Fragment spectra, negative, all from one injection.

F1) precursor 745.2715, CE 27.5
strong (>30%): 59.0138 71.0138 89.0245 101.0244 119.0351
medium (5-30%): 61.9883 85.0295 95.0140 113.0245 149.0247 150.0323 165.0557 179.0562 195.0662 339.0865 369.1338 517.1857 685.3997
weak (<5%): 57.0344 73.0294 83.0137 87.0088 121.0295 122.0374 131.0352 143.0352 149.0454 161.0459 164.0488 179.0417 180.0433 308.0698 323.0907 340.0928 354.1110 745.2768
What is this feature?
Composition C37H45O16-; not identified further.
Annotated peaks: 745.2768 C37H45O16- precursor; 517.1857 C30H29O8-; 369.1338 C21H21O6-; 195.0662 C10H11O4-; 179.0562 C6H11O6-; 165.0557 C9H9O3-; 161.0459 C6H9O5-; 150.0323 C8H6O3-•; 149.0247 C8H5O3-; 143.0352 C6H7O4-; 131.0352 C5H7O4-; 119.0351 C4H7O4-; 113.0245 C5H5O3-; 101.0244 C4H5O3-; 95.0140 C5H3O2-; 89.0245 C3H5O3-; 85.0295 C4H5O2-; 71.0138 C3H3O2-; 59.0138 C2H3O2-

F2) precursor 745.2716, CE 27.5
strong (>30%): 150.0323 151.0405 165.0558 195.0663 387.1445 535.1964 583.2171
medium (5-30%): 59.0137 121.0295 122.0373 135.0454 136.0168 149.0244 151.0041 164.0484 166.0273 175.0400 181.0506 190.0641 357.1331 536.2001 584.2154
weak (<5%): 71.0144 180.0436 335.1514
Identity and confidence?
C37H45O16-; most likely C37H46O16 as [M-H]-. No structure assigned.
Annotated peaks: 535.1964 C30H31O9-; 387.1445 C21H23O7-; 335.1514 C18H23O6-; 195.0663 C10H11O4-; 190.0641 C11H10O3-•; 181.0506 C9H9O4-; 175.0400 C10H7O3-; 166.0273 C8H6O4-•; 165.0558 C9H9O3-; 151.0405 C8H7O3-; 150.0323 C8H6O3-•; 149.0244 C8H5O3-; 136.0168 C7H4O3-•; 135.0454 C8H7O2-; 122.0373 C7H6O2-•; 121.0295 C7H5O2-; 71.0144 C3H3O2-; 59.0137 C2H3O2-

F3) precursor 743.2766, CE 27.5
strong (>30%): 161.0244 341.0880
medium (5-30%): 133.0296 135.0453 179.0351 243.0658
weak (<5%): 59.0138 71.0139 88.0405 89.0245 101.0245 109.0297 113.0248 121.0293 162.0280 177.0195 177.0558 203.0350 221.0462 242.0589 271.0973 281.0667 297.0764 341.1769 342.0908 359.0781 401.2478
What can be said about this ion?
Ion formula probably C34H47O18-.
Annotated peaks: 341.0880 C15H17O9-; 243.0658 C14H11O4-; 179.0351 C9H7O4-; 161.0244 C9H5O3-; 135.0453 C8H7O2-; 133.0296 C8H5O2-; 59.0138 C2H3O2-

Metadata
Species named by the depositors: Pinellia ternata
Acquired on: Q Exactive
Data set: Reference metabolome of Pinellia ternata, several tissues, redundant spectra removed
